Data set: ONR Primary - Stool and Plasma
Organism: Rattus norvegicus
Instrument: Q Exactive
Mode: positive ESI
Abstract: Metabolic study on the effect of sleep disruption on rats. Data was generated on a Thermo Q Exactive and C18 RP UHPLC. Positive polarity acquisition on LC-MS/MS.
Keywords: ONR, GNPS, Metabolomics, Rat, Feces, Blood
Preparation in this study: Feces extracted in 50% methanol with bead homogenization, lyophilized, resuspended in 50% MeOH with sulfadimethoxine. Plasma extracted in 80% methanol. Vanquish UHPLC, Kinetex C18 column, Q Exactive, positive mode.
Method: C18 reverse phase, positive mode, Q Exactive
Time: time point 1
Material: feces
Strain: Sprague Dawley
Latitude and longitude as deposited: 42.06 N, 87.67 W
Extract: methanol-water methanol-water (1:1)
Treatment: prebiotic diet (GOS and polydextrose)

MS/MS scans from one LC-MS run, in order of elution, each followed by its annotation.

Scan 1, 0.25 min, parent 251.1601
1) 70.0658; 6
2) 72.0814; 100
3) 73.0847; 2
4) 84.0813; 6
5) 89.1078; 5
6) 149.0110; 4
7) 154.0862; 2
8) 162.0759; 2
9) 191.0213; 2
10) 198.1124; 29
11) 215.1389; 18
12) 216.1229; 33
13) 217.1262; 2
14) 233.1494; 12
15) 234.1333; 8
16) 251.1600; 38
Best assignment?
Likely formula C10H22N2O5 ([M+H]+, ion C10H23N2O5+). Class: Organooxygen compounds.
Assigned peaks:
  251.1600 = C10H23N2O5+ precursor
  234.1333 = C10H20NO5+ loss of NH3
  233.1494 = C10H21N2O4+ loss of H2O
  216.1229 = C10H18NO4+ loss of H2O + NH3
  215.1389 = C10H19N2O3+ loss of 2 H2O
  198.1124 = C10H16NO3+ loss of 2 H2O + NH3
  89.1078 = C4H13N2+ loss of C6H10O5
  84.0813 = C5H10N+ loss of C5H13NO5
  72.0814 = C4H10N+ loss of C6H13NO5
  70.0658 = C4H8N+ loss of C6H15NO5
Candidates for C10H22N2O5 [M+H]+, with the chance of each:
  5% NCCCCNCC(=O)C(O)C(O)C(O)CO (in silico)
  4% NCCCCNC1C(O)OC(CO)C(O)C1O (in silico)
  4% NCCCCNCC1(O)OC(CO)C(O)C1O (in silico)
  3% NCCCCNC(C=O)C(O)C(O)C(O)CO (in silico)
  84% none of these

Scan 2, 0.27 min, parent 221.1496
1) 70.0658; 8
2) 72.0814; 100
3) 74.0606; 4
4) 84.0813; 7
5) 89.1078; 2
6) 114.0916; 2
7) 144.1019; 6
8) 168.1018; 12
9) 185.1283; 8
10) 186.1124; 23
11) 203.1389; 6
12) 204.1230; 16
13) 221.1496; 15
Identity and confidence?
Likely formula C9H20N2O4 ([M+H]+, ion C9H21N2O4+).
Assigned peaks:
  221.1496 = C9H21N2O4+ precursor
  204.1230 = C9H18NO4+ loss of NH3
  203.1389 = C9H19N2O3+ loss of H2O
  186.1124 = C9H16NO3+ loss of H2O + NH3
  185.1283 = C9H17N2O2+ loss of 2 H2O
  168.1018 = C9H14NO2+ loss of 2 H2O + NH3
  144.1019 = C7H14NO2+ loss of C2H7NO2
  84.0813 = C5H10N+ loss of C4H11NO4
  74.0606 = C3H8NO+ loss of C6H13NO3
  72.0814 = C4H10N+ loss of C5H11NO4
  70.0658 = C4H8N+ loss of C5H13NO4
Candidates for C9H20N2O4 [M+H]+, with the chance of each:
  18% NCCCCNCC(=O)C(O)C(O)CO (in silico)
  7% 2-(4-aminobutylamino)oxane-3,4,5-triol, NCCCCNC1OCC(O)C(O)C1O
  75% none of these

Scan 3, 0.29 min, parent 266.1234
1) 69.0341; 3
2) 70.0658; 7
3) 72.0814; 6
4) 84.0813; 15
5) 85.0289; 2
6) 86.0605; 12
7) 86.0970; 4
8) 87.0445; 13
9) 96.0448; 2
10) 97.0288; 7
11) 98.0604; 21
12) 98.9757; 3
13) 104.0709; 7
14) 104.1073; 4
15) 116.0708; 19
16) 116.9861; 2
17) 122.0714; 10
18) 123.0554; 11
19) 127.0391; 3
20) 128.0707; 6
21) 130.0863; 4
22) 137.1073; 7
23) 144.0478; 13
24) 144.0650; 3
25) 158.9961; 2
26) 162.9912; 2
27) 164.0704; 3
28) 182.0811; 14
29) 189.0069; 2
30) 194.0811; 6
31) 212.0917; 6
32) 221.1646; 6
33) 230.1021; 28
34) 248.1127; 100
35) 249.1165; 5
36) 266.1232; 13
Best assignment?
Likely formula C10H19NO7 ([M+H]+, ion C10H20NO7+). Class: Carboxylic acids and derivatives.
Assigned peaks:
  266.1232 = C10H20NO7+ precursor
  248.1127 = C10H18NO6+ loss of H2O
  230.1021 = C10H16NO5+ loss of 2 H2O
  212.0917 = C10H14NO4+ loss of 3 H2O
  194.0811 = C10H12NO3+ loss of H8O4
  182.0811 = C9H12NO3+ loss of CH8O4
  128.0707 = C6H10NO2+ loss of C4H10O5
  116.0708 = C5H10NO2+ loss of C5H10O5
  104.1073 = C5H14NO+ loss of C5H6O6
  104.0709 = C4H10NO2+ loss of C6H10O5
  98.0604 = C5H8NO+ loss of C5H12O6
  97.0288 = C5H5O2+ loss of C5H15NO5
  87.0445 = C4H7O2+ loss of C6H13NO5
  86.0605 = C4H8NO+ loss of C6H12O6
  84.0813 = C5H10N+ loss of C5H10O7
  72.0814 = C4H10N+ loss of C6H10O7
  70.0658 = C4H8N+ loss of C6H12O7
Candidates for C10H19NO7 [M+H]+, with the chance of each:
  30% 1-[(3-carboxypropyl)amino]-1-deoxy-fructofuranose, O=C(O)CCCNCC1(O)OC(CO)C(O)C1O
  9% O=C(O)CCCNCC1(O)OCC(O)C(O)C1O
  6% O=C(O)CCCNC1C(O)OC(CO)C(O)C1O
  4% O=C(O)CCCNCC(=O)C(O)C(O)C(O)CO
  3% O=C(O)CCCNCC1OC(O)(CO)C(O)C1O
  48% none of these

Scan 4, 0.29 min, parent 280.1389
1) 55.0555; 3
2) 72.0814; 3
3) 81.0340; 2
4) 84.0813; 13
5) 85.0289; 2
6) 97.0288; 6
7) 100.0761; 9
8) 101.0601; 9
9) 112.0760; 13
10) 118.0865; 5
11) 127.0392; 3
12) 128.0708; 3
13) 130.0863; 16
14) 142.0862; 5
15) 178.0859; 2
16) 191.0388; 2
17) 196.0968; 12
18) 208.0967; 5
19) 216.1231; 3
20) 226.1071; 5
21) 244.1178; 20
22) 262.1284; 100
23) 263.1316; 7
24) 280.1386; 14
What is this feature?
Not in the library, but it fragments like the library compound (CC(CO)NC(C=O)C(O)C(O)C(O)CO) offset by +42.0106 = +C2H2O. Likely C11H21NO7, observed as [M+H]+. The formula is firmer than the structure.
Assigned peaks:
  280.1386 = C11H22NO7+ precursor
  262.1284 = C11H20NO6+ loss of H2O
  244.1178 = C11H18NO5+ loss of 2 H2O
  226.1071 = C11H16NO4+ loss of 3 H2O
  216.1231 = C10H18NO4+ loss of CH2O2 + H2O
  208.0967 = C11H14NO3+ loss of H8O4
  196.0968 = C10H14NO3+ loss of CH8O4
  142.0862 = C7H12NO2+ loss of C4H10O5
  130.0863 = C6H12NO2+ loss of C5H10O5
  128.0708 = C6H10NO2+ loss of C5H12O5
  127.0392 = C6H7O3+ loss of C5H15NO4
  118.0865 = C5H12NO2+ loss of C6H10O5
  112.0760 = C6H10NO+ loss of C5H12O6
  100.0761 = C5H10NO+ loss of C6H12O6
  97.0288 = C5H5O2+ loss of C6H17NO5
  85.0289 = C4H5O2+ loss of C7H17NO5
  84.0813 = C5H10N+ loss of C6H12O7

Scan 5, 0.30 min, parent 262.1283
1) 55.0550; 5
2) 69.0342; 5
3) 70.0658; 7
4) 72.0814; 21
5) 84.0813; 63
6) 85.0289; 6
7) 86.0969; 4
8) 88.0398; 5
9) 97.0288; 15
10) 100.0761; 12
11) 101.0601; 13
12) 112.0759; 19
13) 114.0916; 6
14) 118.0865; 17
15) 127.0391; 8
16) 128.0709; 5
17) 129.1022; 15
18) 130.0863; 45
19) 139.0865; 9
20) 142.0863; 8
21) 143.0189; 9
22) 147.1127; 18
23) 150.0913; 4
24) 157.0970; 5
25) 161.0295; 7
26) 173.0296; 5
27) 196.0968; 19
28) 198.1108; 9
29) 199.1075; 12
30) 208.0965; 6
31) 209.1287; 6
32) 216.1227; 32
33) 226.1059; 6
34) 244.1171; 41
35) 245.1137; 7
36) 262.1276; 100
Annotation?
The ion is C11H20NO6+.
Assigned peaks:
  262.1276 = C11H20NO6+ precursor
  216.1227 = C10H18NO4+ loss of CH2O2
  208.0965 = C11H14NO3+ loss of 3 H2O
  196.0968 = C10H14NO3+ loss of CH6O3
  150.0913 = C9H12NO+ loss of C2H8O5
  142.0863 = C7H12NO2+ loss of C4H8O4
  130.0863 = C6H12NO2+ loss of C5H8O4
  128.0709 = C6H10NO2+ loss of C5H10O4
  127.0391 = C6H7O3+ loss of C5H13NO3
  118.0865 = C5H12NO2+ loss of C6H8O4
  114.0916 = C6H12NO+ loss of C5H8O5
  112.0759 = C6H10NO+ loss of C5H10O5
  101.0601 = C5H9O2+ loss of C6H11NO4
  100.0761 = C5H10NO+ loss of C6H10O5
  97.0288 = C5H5O2+ loss of C6H15NO4
  88.0398 = C3H6NO2+ loss of C8H14O4
  86.0969 = C5H12N+ loss of C6H8O6
  85.0289 = C4H5O2+ loss of C7H15NO4
  84.0813 = C5H10N+ loss of C6H10O6
  72.0814 = C4H10N+ loss of C7H10O6
  70.0658 = C4H8N+ loss of C7H12O6
  69.0342 = C4H5O+ loss of C7H15NO5
  55.0550 = C4H7+
Candidates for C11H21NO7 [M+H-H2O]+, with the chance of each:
  9% CC(C)C(NCC(=O)C(O)C(O)C(O)CO)C(=O)O
  4% N-(1-Deoxy-1-fructosyl)valine, CC(C)C(NCC1(O)OC(CO)C(O)C1O)C(=O)O
  87% none of these

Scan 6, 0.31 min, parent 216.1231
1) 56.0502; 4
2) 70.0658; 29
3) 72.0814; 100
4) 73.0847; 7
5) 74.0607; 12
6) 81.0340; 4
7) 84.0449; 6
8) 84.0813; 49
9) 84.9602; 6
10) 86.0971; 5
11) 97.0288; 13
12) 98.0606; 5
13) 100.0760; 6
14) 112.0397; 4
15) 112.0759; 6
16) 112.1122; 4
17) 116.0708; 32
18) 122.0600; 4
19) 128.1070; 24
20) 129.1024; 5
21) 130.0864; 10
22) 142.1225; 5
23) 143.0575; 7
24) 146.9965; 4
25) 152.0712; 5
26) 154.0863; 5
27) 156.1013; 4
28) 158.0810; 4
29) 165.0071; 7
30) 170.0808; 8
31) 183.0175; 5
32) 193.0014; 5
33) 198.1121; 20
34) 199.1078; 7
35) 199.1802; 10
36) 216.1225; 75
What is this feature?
The ion is C10H18NO4+. Possibly an in-source product of 1.
Assigned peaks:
  216.1225 = C10H18NO4+ precursor
  198.1121 = C10H16NO3+ loss of H2O
  170.0808 = C8H12NO3+ loss of C2H6O
  158.0810 = C7H12NO3+ loss of C3H6O
  154.0863 = C8H12NO2+ loss of C2H6O2
  152.0712 = C8H10NO2+ loss of C2H8O2
  142.1225 = C8H16NO+ loss of C2H2O3
  130.0864 = C6H12NO2+ loss of C4H6O2
  128.1070 = C7H14NO+ loss of C3H4O3
  122.0600 = C7H8NO+ loss of C3H10O3
  116.0708 = C5H10NO2+ loss of C5H8O2
  112.0759 = C6H10NO+ loss of C4H8O3
  100.0760 = C5H10NO+ loss of C5H8O3
  98.0606 = C5H8NO+ loss of C5H10O3
  97.0288 = C5H5O2+ loss of C5H13NO2
  86.0971 = C5H12N+ loss of C5H6O4
  84.0813 = C5H10N+ loss of C5H8O4
  84.0449 = C4H6NO+ loss of C6H12O3
  81.0340 = C5H5O+ loss of C5H13NO3
  74.0607 = C3H8NO+ loss of C7H10O3
  72.0814 = C4H10N+ loss of C6H8O4
  70.0658 = C4H8N+ loss of C6H10O4
  56.0502 = C3H6N+ loss of C7H12O4

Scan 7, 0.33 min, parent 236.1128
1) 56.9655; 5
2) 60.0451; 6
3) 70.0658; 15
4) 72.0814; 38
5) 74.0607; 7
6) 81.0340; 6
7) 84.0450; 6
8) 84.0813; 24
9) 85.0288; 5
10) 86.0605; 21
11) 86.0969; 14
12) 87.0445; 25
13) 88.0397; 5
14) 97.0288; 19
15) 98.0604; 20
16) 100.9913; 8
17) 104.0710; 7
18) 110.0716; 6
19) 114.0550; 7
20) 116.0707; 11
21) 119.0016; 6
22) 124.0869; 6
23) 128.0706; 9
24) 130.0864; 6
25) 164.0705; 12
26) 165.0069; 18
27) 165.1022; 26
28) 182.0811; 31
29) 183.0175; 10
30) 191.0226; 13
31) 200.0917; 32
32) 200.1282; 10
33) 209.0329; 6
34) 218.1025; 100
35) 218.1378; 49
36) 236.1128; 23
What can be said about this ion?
Likely formula C9H17NO6 ([M+H]+, ion C9H18NO6+).
Assigned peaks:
  236.1128 = C9H18NO6+ precursor
  218.1025 = C9H16NO5+ loss of H2O
  200.0917 = C9H14NO4+ loss of 2 H2O
  182.0811 = C9H12NO3+ loss of 3 H2O
  164.0705 = C9H10NO2+ loss of H8O4
  130.0864 = C6H12NO2+ loss of C3H6O4
  128.0706 = C6H10NO2+ loss of C3H8O4
  116.0707 = C5H10NO2+ loss of C4H8O4
  114.0550 = C5H8NO2+ loss of C4H10O4
  104.0710 = C4H10NO2+ loss of C5H8O4
  98.0604 = C5H8NO+ loss of C4H10O5
  97.0288 = C5H5O2+ loss of C4H13NO4
  88.0397 = C3H6NO2+ loss of C6H12O4
  87.0445 = C4H7O2+ loss of C5H11NO4
  86.0969 = C5H12N+ loss of C4H6O6
  86.0605 = C4H8NO+ loss of C5H10O5
  85.0288 = C4H5O2+ loss of C5H13NO4
  84.0813 = C5H10N+ loss of C4H8O6
  84.0450 = C4H6NO+ loss of C5H12O5
  81.0340 = C5H5O+ loss of C4H13NO5
  74.0607 = C3H8NO+ loss of C6H10O5
  72.0814 = C4H10N+ loss of C5H8O6
  70.0658 = C4H8N+ loss of C5H10O6
  60.0451 = C2H6NO+ loss of C7H12O5

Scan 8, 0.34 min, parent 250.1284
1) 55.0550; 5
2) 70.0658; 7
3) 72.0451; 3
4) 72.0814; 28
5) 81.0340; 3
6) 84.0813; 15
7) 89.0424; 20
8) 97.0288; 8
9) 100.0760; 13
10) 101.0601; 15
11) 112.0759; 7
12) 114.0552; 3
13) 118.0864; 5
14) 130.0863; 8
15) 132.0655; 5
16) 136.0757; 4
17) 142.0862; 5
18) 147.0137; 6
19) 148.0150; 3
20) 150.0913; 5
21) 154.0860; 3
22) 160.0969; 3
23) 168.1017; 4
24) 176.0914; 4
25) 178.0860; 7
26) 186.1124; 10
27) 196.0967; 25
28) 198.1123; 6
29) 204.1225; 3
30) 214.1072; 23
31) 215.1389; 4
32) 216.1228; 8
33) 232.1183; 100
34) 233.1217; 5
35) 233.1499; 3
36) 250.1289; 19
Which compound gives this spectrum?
Likely formula C10H19NO6 ([M+H]+, ion C10H20NO6+).
Assigned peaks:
  250.1289 = C10H20NO6+ precursor
  232.1183 = C10H18NO5+ loss of H2O
  214.1072 = C10H16NO4+ loss of 2 H2O
  196.0967 = C10H14NO3+ loss of 3 H2O
  186.1124 = C9H16NO3+ loss of CH2O2 + H2O
  178.0860 = C10H12NO2+ loss of H8O4
  176.0914 = C7H14NO4+ loss of C3H6O2
  168.1017 = C9H14NO2+ loss of CH6O4
  150.0913 = C9H12NO+ loss of CH8O5
  142.0862 = C7H12NO2+ loss of C3H8O4
  136.0757 = C8H10NO+ loss of C2H10O5
  132.0655 = C5H10NO3+ loss of C5H10O3
  130.0863 = C6H12NO2+ loss of C4H8O4
  118.0864 = C5H12NO2+ loss of C5H8O4
  112.0759 = C6H10NO+ loss of C4H10O5
  101.0601 = C5H9O2+ loss of C5H11NO4
  100.0760 = C5H10NO+ loss of C5H10O5
  97.0288 = C5H5O2+ loss of C5H15NO4
  84.0813 = C5H10N+ loss of C5H10O6
  72.0814 = C4H10N+ loss of C6H10O6
  70.0658 = C4H8N+ loss of C6H12O6
  55.0550 = C4H7+ loss of C6H13NO6
Candidates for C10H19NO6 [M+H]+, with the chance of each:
  12% CC(C)C(NCC1(O)OCC(O)C1O)C(=O)O (in silico)
  8% CC(C)C(NCC(=O)C(O)C(O)CO)C(=O)O
  80% none of these

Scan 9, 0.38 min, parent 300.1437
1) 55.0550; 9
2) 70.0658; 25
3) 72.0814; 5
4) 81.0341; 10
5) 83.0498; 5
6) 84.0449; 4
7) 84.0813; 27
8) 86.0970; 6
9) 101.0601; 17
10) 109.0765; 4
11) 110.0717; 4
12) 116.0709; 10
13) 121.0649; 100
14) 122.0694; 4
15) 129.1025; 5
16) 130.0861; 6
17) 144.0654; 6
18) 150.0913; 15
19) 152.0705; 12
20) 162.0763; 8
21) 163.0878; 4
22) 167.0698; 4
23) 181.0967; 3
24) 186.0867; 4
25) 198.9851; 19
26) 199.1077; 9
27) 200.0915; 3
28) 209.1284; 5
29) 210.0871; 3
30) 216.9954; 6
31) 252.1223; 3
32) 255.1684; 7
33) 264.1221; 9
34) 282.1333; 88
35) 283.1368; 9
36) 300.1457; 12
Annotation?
Likely formula C14H21NO6 ([M+H]+, ion C14H22NO6+).
Assigned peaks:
  300.1457 = C14H22NO6+ precursor
  282.1333 = C14H20NO5+ loss of H2O
  167.0698 = C9H11O3+ loss of C5H11NO3
  162.0763 = C6H12NO4+ loss of C8H10O2
  152.0705 = C8H10NO2+ loss of C6H12O4
  150.0913 = C9H12NO+ loss of C5H10O5
  144.0654 = C6H10NO3+ loss of C8H12O3
  130.0861 = C6H12NO2+ loss of C8H10O4
  121.0649 = C8H9O+ loss of C6H13NO5
  116.0709 = C5H10NO2+ loss of C9H12O4
  101.0601 = C5H9O2+ loss of C9H13NO4
  86.0970 = C5H12N+
  84.0813 = C5H10N+
  83.0498 = C5H7O+
  81.0341 = C5H5O+
  72.0814 = C4H10N+
  70.0658 = C4H8N+
  55.0550 = C4H7+

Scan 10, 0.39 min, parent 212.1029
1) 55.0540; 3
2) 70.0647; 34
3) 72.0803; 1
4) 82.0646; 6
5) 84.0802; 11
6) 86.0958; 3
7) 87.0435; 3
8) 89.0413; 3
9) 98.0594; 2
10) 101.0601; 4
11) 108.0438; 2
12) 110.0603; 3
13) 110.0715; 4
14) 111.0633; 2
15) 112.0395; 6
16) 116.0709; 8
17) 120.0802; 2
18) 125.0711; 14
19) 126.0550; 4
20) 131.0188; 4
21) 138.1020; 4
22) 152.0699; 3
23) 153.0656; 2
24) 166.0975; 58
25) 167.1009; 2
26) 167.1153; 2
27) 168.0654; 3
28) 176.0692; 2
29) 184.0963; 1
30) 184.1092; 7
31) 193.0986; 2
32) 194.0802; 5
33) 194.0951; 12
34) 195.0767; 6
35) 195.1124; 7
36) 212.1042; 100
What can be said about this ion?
The ion is C9H14N3O3+.
Assigned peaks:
  212.1042 = C9H14N3O3+ precursor
  195.0767 = C9H11N2O3+ loss of NH3
  184.1092 = C8H14N3O2+ loss of CO
  168.0654 = C8H10NO3+ loss of CH4N2
  166.0975 = C8H12N3O+ loss of CH2O2
  152.0699 = C8H10NO2+ loss of CH4N2O
  138.1020 = C7H12N3+ loss of C2H2O3
  126.0550 = C6H8NO2+ loss of C3H6N2O
  125.0711 = C6H9N2O+ loss of C3H5NO2
  116.0709 = C5H10NO2+ loss of C4H4N2O
  112.0395 = C5H6NO2+ loss of C4H8N2O
  110.0715 = C5H8N3+ loss of C4H6O3
  110.0603 = C6H8NO+ loss of C3H6N2O2
  101.0601 = C5H9O2+ loss of C4H5N3O
  87.0435 = C4H7O2+ loss of C5H7N3O
  86.0958 = C5H12N+ loss of C4H2N2O3
  84.0802 = C5H10N+ loss of C4H4N2O3
  82.0646 = C5H8N+ loss of C4H6N2O3
  70.0647 = C4H8N+ loss of C5H6N2O3
  55.0540 = C4H7+ loss of C5H7N3O3

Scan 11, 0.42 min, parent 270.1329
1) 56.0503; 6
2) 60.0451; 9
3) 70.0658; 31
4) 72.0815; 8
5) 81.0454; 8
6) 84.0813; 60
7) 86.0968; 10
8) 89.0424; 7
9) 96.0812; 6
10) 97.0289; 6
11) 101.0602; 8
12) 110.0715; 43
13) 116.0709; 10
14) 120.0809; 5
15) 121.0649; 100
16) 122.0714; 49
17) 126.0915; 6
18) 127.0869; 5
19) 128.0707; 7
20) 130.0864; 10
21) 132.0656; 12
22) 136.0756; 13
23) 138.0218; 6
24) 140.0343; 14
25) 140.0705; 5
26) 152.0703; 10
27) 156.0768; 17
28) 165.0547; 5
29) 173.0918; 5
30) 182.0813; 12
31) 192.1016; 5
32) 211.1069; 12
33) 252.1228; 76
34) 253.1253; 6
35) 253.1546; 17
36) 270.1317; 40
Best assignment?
Tentative composition C13H20NO5+.
Assigned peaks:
  270.1317 = C13H20NO5+ precursor
  252.1228 = C13H18NO4+ loss of H2O
  192.1016 = C11H14NO2+ loss of C2H6O3
  182.0813 = C9H12NO3+ loss of C4H8O2
  165.0547 = C9H9O3+ loss of C4H11NO2
  152.0703 = C8H10NO2+ loss of C5H10O3
  140.0705 = C7H10NO2+ loss of C6H10O3
  140.0343 = C6H6NO3+ loss of C7H14O2
  136.0756 = C8H10NO+ loss of C5H10O4
  132.0656 = C5H10NO3+ loss of C8H10O2
  130.0864 = C6H12NO2+ loss of C7H8O3
  128.0707 = C6H10NO2+ loss of C7H10O3
  126.0915 = C7H12NO+ loss of C6H8O4
  121.0649 = C8H9O+ loss of C5H11NO4
  120.0809 = C8H10N+ loss of C5H10O5
  116.0709 = C5H10NO2+ loss of C8H10O3
  101.0602 = C5H9O2+ loss of C8H11NO3
  97.0289 = C5H5O2+ loss of C8H15NO3
  96.0812 = C6H10N+ loss of C7H10O5
  86.0968 = C5H12N+ loss of C8H8O5
  84.0813 = C5H10N+ loss of C8H10O5
  72.0815 = C4H10N+ loss of C9H10O5
  70.0658 = C4H8N+
  60.0451 = C2H6NO+
  56.0503 = C3H6N+

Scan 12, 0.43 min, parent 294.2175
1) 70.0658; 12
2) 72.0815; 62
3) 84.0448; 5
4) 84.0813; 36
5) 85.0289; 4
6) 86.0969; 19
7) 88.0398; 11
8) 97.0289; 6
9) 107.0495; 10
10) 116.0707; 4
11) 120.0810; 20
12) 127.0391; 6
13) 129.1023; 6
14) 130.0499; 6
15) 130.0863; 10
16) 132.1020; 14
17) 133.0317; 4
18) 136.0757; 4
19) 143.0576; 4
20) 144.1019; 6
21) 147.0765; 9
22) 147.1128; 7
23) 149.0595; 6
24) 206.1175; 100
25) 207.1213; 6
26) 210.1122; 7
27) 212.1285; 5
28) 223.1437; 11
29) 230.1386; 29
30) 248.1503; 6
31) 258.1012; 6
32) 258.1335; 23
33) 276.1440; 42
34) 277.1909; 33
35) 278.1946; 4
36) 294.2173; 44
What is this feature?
Likely formula C16H27N3O2 ([M+H]+, ion C16H28N3O2+).
Assigned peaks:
  294.2173 = C16H28N3O2+ precursor
  277.1909 = C16H25N2O2+ loss of NH3
  223.1437 = C12H19N2O2+ loss of C4H9N
  206.1175 = C12H16NO2+ loss of C4H12N2
  149.0595 = C9H9O2+ loss of C7H19N3
  147.1128 = C6H15N2O2+ loss of C10H13N
  144.1019 = C7H14NO2+ loss of C9H14N2
  132.1020 = C6H14NO2+ loss of C10H14N2
  130.0863 = C6H12NO2+ loss of C10H16N2
  129.1023 = C6H13N2O+ loss of C10H15NO
  120.0810 = C8H10N+ loss of C8H18N2O2
  107.0495 = C7H7O+ loss of C9H21N3O
  97.0289 = C5H5O2+ loss of C11H23N3
  88.0398 = C3H6NO2+
  86.0969 = C5H12N+
  84.0813 = C5H10N+
  84.0448 = C4H6NO+
  72.0815 = C4H10N+
  70.0658 = C4H8N+
Candidates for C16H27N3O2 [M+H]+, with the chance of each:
  17% NCCCCNCCCNC(=O)CCc1ccc(O)cc1 (in silico)
  5% NCCCNCCCCNC(=O)CCc1ccc(O)cc1 (in silico)
  78% none of these
